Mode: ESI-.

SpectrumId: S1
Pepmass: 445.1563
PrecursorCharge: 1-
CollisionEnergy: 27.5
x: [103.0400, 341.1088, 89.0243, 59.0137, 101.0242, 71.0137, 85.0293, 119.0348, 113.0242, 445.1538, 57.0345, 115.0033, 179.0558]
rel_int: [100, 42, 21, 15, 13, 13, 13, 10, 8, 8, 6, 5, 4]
ann: ["C4H7O3-", "C12H21O11- (C4H8O3 lost)", "C3H5O3-", "C2H3O2-", "C4H5O3-", "C3H3O2-", "C4H5O2-", "C4H7O4-", "C5H5O3-", "C16H29O14- (precursor)", "C3H5O-", "C4H3O4-", "C6H11O6-"]
Ion formula C16H29O14-; adduct and structure open.

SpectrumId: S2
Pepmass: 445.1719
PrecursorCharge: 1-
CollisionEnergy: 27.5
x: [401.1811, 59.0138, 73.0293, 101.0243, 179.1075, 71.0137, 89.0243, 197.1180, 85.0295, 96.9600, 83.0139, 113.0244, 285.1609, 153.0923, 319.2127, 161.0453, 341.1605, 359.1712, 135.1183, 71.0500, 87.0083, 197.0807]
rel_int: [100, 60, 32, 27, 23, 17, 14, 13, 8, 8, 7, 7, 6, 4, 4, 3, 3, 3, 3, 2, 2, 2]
ann: ["C19H29O9- (CO2 lost)", "C2H3O2-", "C3H5O2-", "C4H5O3-", "C11H15O2-", "C3H3O2-", "C3H5O3-", "C11H17O3-", "C4H5O2-", null, "C4H3O2-", "C5H5O3-", null, "C9H13O2-", null, null, null, null, null, null, null, null]
C20H29O11-; most likely C20H30O11 as [M-H]-. No structure assigned.

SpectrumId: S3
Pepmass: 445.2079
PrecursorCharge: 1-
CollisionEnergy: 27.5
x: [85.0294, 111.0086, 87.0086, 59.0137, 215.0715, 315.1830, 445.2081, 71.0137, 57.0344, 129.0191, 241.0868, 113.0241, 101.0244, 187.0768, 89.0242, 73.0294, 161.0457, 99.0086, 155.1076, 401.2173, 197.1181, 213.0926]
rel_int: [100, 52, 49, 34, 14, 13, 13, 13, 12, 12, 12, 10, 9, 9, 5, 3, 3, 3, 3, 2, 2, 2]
ann: ["C4H5O2-", "C5H3O3-", "C3H3O3-", "C2H3O2-", "C13H11O3-", "C16H27O6- (C5H6O4 lost)", "C21H33O10- (precursor)", "C3H3O2-", "C3H5O-", "C5H5O4-", "C15H13O3-", "C5H5O3-", "C4H5O3-", "C12H11O2-", "C3H5O3-", null, null, null, null, null, null, null]
C21H33O10-; most likely C21H34O10 as [M-H]-. No structure assigned.

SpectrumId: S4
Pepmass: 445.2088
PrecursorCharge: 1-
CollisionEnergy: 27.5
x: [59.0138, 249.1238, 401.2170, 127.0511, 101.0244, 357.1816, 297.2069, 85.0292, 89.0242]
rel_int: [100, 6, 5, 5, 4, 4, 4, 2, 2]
ann: ["C2H3O2-", null, null, null, "C4H5O3-", null, null, null, null]
Ion formula C21H33O10-; adduct and structure open. Class: Fatty Acyls.

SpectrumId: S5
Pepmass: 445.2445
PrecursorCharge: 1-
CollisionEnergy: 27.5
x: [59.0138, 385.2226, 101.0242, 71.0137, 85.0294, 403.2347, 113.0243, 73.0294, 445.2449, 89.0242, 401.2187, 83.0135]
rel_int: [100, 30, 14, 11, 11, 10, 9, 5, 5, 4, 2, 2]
ann: ["C2H3O2-", "C20H33O7- (C2H4O2 lost)", "C4H5O3-", "C3H3O2-", "C4H5O2-", "C20H35O8- (C2H2O lost)", "C5H5O3-", "C3H5O2-", "C22H37O9- (precursor)", "C3H5O3-", null, null]
Ion formula C22H37O9-; adduct and structure open.

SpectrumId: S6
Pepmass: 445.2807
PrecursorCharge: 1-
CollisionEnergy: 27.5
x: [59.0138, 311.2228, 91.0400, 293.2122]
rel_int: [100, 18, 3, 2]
ann: ["C2H3O2-", "C18H31O4- (C5H10O4 lost)", null, null]
Best ion formula, uncertain: C23H41O8-.

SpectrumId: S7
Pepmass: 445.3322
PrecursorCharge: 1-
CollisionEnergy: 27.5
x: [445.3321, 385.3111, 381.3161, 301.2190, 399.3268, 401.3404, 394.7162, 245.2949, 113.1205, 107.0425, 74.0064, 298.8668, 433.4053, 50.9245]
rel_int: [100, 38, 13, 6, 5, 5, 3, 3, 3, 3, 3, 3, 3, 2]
ann: ["C28H45O4- (precursor)", "C26H41O2- (C2H4O2 lost)", "C27H41O- (CH2O2 + H2O lost)", "C20H29O2- (C8H16O2 lost)", "C27H43O2- (CH2O2 lost)", null, null, null, null, null, null, null, null, null]
Ion formula C28H45O4-; adduct and structure open. Class: Steroids and steroid derivatives.

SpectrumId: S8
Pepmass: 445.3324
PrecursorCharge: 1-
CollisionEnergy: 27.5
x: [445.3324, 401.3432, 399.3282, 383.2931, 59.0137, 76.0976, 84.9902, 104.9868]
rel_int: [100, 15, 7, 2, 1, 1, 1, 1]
ann: ["C28H45O4- (precursor)", "C27H45O2- (CO2 lost)", "C27H43O2- (CH2O2 lost)", null, "C2H3O2-", null, null, null]
Ion formula C28H45O4-; adduct and structure open.

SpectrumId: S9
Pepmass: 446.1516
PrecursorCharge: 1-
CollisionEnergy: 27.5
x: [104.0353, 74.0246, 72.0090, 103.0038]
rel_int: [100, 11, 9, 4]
ann: ["C3H6NO3-", "C2H4NO2-", "C2H2NO2-", null]
Best ion formula, uncertain: C15H28NO14-.

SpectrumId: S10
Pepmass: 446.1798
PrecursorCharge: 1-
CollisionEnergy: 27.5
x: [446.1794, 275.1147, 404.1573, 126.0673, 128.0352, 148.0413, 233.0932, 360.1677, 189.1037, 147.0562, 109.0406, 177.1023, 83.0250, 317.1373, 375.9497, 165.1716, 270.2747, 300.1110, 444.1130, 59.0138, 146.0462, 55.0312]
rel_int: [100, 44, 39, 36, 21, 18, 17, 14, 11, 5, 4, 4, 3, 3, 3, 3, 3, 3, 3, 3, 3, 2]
ann: ["C19H24N7O6- (precursor)", "C13H15N4O3- (C6H9N3O3 lost)", "C18H22N5O6- (CH2N2 lost)", "C5H8N3O-", "C5H6NO3-", "C8H6NO2-", "C12H13N2O3-", "C17H22N5O4- (C2H2N2O2 lost)", "C11H13N2O-", "C8H7N2O-", "C5H5N2O-", null, "C3H3N2O-", "C14H17N6O3- (C5H7NO3 lost)", null, null, null, "C14H14N5O3- (C5H10N2O3 lost)", null, "C2H3O2-", "C5H8NO4-", "C2H3N2-"]
C19H24N7O6-; most likely C19H25N7O6 as [M-H]-. No structure assigned. Class: Carboxylic acids and derivatives.
Possible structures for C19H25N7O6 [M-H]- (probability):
  NC1=NC2NCC(CNc3ccc(C(=O)NC(CCC(=O)O)C(=O)O)cc3)NC2C(=O)N1 0.37
  other 0.63

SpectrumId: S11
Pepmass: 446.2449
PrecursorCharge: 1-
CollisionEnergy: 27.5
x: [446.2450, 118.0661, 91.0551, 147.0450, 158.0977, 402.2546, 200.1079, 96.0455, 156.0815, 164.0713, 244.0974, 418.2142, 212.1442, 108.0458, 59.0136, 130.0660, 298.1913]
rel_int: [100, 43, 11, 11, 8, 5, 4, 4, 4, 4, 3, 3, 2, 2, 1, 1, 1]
ann: ["C27H32N3O3- (precursor)", "C8H8N-", "C7H7-", "C9H7O2-", "C11H12N-", "C26H32N3O- (CO2 lost)", "C13H14NO-", "C5H6NO-", "C11H10N-", "C9H10NO2-", "C14H14NO3-", "C25H28N3O3- (C2H4 lost)", "C15H18N-", null, null, null, null]
C27H32N3O3-; most likely C27H33N3O3 as [M-H]-. No structure assigned. Class: Carboxylic acids and derivatives.

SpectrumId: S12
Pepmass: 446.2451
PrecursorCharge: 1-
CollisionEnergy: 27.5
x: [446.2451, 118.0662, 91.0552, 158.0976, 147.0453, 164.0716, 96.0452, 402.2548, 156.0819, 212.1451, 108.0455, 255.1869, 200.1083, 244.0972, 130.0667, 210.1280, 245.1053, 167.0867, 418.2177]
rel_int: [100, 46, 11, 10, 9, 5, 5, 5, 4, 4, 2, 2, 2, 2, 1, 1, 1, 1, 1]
ann: ["C27H32N3O3- (precursor)", "C8H8N-", "C7H7-", "C11H12N-", "C9H7O2-", "C9H10NO2-", "C5H6NO-", "C26H32N3O- (CO2 lost)", "C11H10N-", "C15H18N-", "C6H6NO-", "C17H23N2- (C10H9NO3 lost)", "C13H14NO-", null, null, null, null, null, null]
C27H32N3O3-; most likely C27H33N3O3 as [M-H]-. No structure assigned. Class: Carboxylic acids and derivatives.

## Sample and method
Study organism: Selaginella moellendorffii
Instrument: Q Exactive
Dataset: Reference metabolome of Selaginella moellendorffii, several tissues, redundant spectra removed
